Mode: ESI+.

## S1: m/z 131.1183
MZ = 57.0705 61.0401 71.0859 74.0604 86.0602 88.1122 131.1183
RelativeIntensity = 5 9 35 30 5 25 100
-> Ion C6H15N2O+, likely [M+H]+ of C6H14N2O; structure open. Class: Organic carbonic acids and derivatives. RT = 138 s.
Candidates for C6H14N2O [M+H]+, with the chance of each: pentylurea, CCCCCNC(N)=O (0.21) | 3-methylbutylurea, CC(C)CCNC(N)=O (0.04) | something else (0.75)
Peak assignments: 131.1183: C6H15N2O+ precursor | 88.1122: C5H14N+ (HNCO lost) | 86.0602: C4H8NO+ (C2H7N lost) | 74.0604: C3H8NO+ (C3H7N lost) | 71.0859: C5H11+ (CH4N2O lost) | 57.0705: C4H9+ (C2H6N2O lost)

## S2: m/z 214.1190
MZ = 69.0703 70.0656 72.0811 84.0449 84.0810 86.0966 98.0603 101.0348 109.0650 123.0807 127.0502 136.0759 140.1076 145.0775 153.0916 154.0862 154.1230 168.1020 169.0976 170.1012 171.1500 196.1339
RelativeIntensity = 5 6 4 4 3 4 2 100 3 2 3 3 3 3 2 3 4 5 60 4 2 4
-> Ion C9H16N3O3+, likely [M+H]+ of C9H15N3O3; structure open. Class: Carboxylic acids and derivatives. RT = 130 s.
Peak assignments: 169.0976: C8H13N2O2+ (CH3NO lost) | 101.0348: C3H5N2O2+ | 86.0966: C5H12N+ | 84.0449: C4H6NO+ | 70.0656: C4H8N+ | 69.0703: C5H9+

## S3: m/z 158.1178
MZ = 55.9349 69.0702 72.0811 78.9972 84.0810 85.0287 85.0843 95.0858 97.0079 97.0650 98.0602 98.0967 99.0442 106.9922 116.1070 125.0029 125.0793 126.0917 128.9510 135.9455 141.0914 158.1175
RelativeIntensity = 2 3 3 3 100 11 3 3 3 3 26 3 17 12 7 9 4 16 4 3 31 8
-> The ion is C8H16NO2+. RT = 142 s.
Peak assignments: 158.1175: C8H16NO2+ precursor | 141.0914: C8H13O2+ (NH3 lost) | 126.0917: C7H12NO+ (CH4O lost) | 116.1070: C6H14NO+ (C2H2O lost) | 99.0442: C5H7O2+ (C3H9N lost) | 98.0602: C5H8NO+ (C3H8O lost) | 85.0287: C4H5O2+ (C4H11N lost) | 84.0810: C5H10N+ (C3H6O2 lost)

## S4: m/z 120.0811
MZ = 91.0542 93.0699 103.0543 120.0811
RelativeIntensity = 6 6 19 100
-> The ion is C8H10N+. RT = 132 s.
Peak assignments: 120.0811: C8H10N+ precursor | 103.0543: C8H7+ (NH3 lost) | 93.0699: C7H9+ (HCN lost) | 91.0542: C7H7+ (CH3N lost)

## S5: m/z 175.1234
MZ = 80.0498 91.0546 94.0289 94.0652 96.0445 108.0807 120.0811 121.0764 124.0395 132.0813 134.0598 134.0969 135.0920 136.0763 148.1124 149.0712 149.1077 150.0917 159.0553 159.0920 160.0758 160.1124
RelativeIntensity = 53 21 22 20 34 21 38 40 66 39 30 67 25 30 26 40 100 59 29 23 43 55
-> The ion is C11H15N2+. RT = 150 s.
Peak assignments: 159.0920: C10H11N2+ (CH4 lost) | 149.1077: C9H13N2+ (C2H2 lost) | 148.1124: C10H14N+ (HCN lost) | 135.0920: C8H11N2+ (C3H4 lost) | 134.0969: C9H12N+ (C2H3N lost) | 132.0813: C9H10N+ (C2H5N lost) | 121.0764: C7H9N2+ (C4H6 lost) | 120.0811: C8H10N+ (C3H5N lost) | 108.0807: C7H10N+ (C4H5N lost) | 94.0652: C6H8N+ (C5H7N lost) | 91.0546: C7H7+ (C4H8N2 lost) | 80.0498: C5H6N+ (C6H9N lost)

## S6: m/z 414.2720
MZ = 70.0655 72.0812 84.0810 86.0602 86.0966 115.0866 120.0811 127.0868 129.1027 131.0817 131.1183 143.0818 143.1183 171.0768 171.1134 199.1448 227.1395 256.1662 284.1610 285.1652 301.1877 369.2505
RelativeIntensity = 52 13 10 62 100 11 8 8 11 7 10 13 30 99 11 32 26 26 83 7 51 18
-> Ion C19H36N5O5+, likely [M+H]+ of C19H35N5O5; structure open. RT = 139 s.
Peak assignments: 369.2505: C18H33N4O4+ (CH3NO lost) | 301.1877: C13H25N4O4+ | 284.1610: C13H22N3O4+ | 256.1662: C12H22N3O3+ | 227.1395: C11H19N2O3+ | 199.1448: C10H19N2O2+ | 171.1134: C8H15N2O2+ | 171.0768: C7H11N2O3+ | 143.1183: C7H15N2O+ | 143.0818: C6H11N2O2+ | 131.1183: C6H15N2O+ | 131.0817: C5H11N2O2+ | 129.1027: C6H13N2O+ | 127.0868: C6H11N2O+ | 120.0811: C8H10N+ | 115.0866: C5H11N2O+ | 86.0966: C5H12N+ | 86.0602: C4H8NO+ | 84.0810: C5H10N+ | 72.0812: C4H10N+ | 70.0655: C4H8N+

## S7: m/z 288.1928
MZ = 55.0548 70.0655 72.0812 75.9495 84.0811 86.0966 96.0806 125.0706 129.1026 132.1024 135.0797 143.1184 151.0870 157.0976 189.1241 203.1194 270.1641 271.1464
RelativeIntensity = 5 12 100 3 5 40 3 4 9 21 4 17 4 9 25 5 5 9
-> Ion C13H26N3O4+, likely [M+H]+ of C13H25N3O4; structure open. RT = 132 s.
Candidates for C13H25N3O4 [M+H]+, with the chance of each: Val-Gly-Ile, CCC(C)C(NC(=O)CNC(=O)C(N)C(C)C)C(=O)O (0.36) | Val-Gly-Leu, CC(C)CC(NC(=O)CNC(=O)C(N)C(C)C)C(=O)O (0.09) | something else (0.55)
Peak assignments: 189.1241: C8H17N2O3+ (C5H9NO lost) | 157.0976: C7H13N2O2+ | 143.1184: C7H15N2O+ | 132.1024: C6H14NO2+ | 129.1026: C6H13N2O+ | 86.0966: C5H12N+ | 84.0811: C5H10N+ | 72.0812: C4H10N+ | 70.0655: C4H8N+ | 55.0548: C4H7+

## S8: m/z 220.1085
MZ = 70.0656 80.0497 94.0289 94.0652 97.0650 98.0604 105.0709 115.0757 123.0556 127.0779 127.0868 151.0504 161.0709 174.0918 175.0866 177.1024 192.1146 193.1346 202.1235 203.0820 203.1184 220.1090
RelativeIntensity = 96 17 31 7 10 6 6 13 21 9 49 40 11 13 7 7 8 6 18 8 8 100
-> Ion C11H14N3O2+, likely [M+H]+ of C11H13N3O2; structure open. RT = 138 s.
Candidates for C11H13N3O2 [M+H]+, with the chance of each: O=C(c1ccc[nH]1)N1CC(=O)N(C2CC2)C1 (in silico) (0.13) | something else (0.87)
Peak assignments: 220.1090: C11H14N3O2+ precursor | 203.0820: C11H11N2O2+ (NH3 lost) | 177.1024: C10H13N2O+ (HNCO lost) | 175.0866: C10H11N2O+ (CH3NO lost) | 161.0709: C9H9N2O+ (C2H5NO lost) | 151.0504: C7H7N2O2+ (C4H7N lost) | 127.0868: C6H11N2O+ (C5H3NO lost) | 123.0556: C6H7N2O+ (C5H7NO lost) | 115.0757: C6H11O2+ | 105.0709: C8H9+ | 98.0604: C5H8NO+ | 97.0650: C6H9O+ | 94.0652: C6H8N+ | 94.0289: C5H4NO+ | 80.0497: C5H6N+ | 70.0656: C4H8N+

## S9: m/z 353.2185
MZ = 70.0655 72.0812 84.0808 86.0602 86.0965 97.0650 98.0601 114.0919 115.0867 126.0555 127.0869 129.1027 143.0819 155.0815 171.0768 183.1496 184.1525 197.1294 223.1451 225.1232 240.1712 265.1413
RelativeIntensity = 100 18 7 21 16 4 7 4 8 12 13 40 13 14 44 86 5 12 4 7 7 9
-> Ion C17H29N4O4+, likely [M+H]+ of C17H28N4O4; structure open. Class: Carboxylic acids and derivatives. RT = 148 s.
Peak assignments: 240.1712: C12H22N3O2+ | 225.1232: C11H17N2O3+ | 197.1294: C10H17N2O2+ | 183.1496: C10H19N2O+ | 171.0768: C7H11N2O3+ | 155.0815: C7H11N2O2+ | 143.0819: C6H11N2O2+ | 129.1027: C6H13N2O+ | 127.0869: C6H11N2O+ | 126.0555: C6H8NO2+ | 115.0867: C5H11N2O+ | 114.0919: C6H12NO+ | 98.0601: C5H8NO+ | 86.0965: C5H12N+ | 86.0602: C4H8NO+ | 84.0808: C5H10N+ | 72.0812: C4H10N+ | 70.0655: C4H8N+

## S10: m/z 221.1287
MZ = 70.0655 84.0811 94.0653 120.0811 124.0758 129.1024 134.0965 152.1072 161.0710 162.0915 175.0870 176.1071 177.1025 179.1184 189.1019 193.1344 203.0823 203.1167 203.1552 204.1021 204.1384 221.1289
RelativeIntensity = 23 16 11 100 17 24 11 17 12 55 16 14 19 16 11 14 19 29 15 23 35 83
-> Ion C12H17N2O2+, likely [M+H]+ of C12H16N2O2; structure open. RT = 146 s.
Peak assignments: 221.1289: C12H17N2O2+ precursor | 204.1021: C12H14NO2+ (NH3 lost) | 193.1344: C11H17N2O+ (CO lost) | 189.1019: C11H13N2O+ (CH4O lost) | 179.1184: C10H15N2O+ (C2H2O lost) | 177.1025: C10H13N2O+ (C2H4O lost) | 176.1071: C11H14NO+ (CH3NO lost) | 175.0870: C10H11N2O+ (C2H6O lost) | 162.0915: C10H12NO+ (C2H5NO lost) | 161.0710: C9H9N2O+ (C3H8O lost) | 152.1072: C9H14NO+ (C3H3NO lost) | 134.0965: C9H12N+ (C3H5NO2 lost) | 129.1024: C6H13N2O+ (C6H4O lost) | 124.0758: C7H10NO+ (C5H7NO lost) | 120.0811: C8H10N+ | 94.0653: C6H8N+ | 84.0811: C5H10N+ | 70.0655: C4H8N+

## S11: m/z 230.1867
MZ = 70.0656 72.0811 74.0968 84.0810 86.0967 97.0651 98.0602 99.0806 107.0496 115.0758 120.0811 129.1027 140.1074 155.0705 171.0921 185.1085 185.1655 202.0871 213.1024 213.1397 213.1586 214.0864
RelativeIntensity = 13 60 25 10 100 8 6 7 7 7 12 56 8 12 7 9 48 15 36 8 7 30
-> Ion C11H24N3O2+, likely [M+H]+ of C11H23N3O2; structure open. RT = 128 s.
Peak assignments: 185.1655: C10H21N2O+ (CH3NO lost) | 140.1074: C8H14NO+ (C3H10N2O lost) | 129.1027: C6H13N2O+ | 120.0811: C8H10N+ | 115.0758: C6H11O2+ | 107.0496: C7H7O+ | 99.0806: C6H11O+ | 98.0602: C5H8NO+ | 97.0651: C6H9O+ | 86.0967: C5H12N+ | 84.0810: C5H10N+ | 74.0968: C4H12N+ | 72.0811: C4H10N+ | 70.0656: C4H8N+

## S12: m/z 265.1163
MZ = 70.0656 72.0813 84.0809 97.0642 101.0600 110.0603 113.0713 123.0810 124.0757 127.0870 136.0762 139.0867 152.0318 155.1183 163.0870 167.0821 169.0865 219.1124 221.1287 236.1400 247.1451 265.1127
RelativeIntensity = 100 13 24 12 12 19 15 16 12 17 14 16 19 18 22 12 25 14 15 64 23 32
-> The ion is C11H18N2NaO4+. This ion alone may not settle the call. RT = 137 s.
Peak assignments: 169.0865: C9H13O3+ (C2H5N2NaO lost) | 167.0821: C8H11N2O2+ (C3H7NaO2 lost) | 163.0870: C9H11N2O+ | 155.1183: C8H15N2O+ | 152.0318: C5H7NNaO3+ | 139.0867: C7H11N2O+ | 136.0762: C8H10NO+ | 127.0870: C6H11N2O+ | 124.0757: C7H10NO+ | 123.0810: C8H11O+ | 113.0713: C5H9N2O+ | 110.0603: C6H8NO+ | 101.0600: C5H9O2+ | 97.0642: C6H9O+ | 84.0809: C5H10N+ | 72.0813: C4H10N+ | 70.0656: C4H8N+

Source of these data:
Source: Homo sapiens
Mass spectrometer: Q Exactive
Treatment: hydrogen peroxide bleaching
Method: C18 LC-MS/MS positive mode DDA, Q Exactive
Material: tooth crown (enamel and dentin)
Study: phase 3 300 human teeth samples
Keywords: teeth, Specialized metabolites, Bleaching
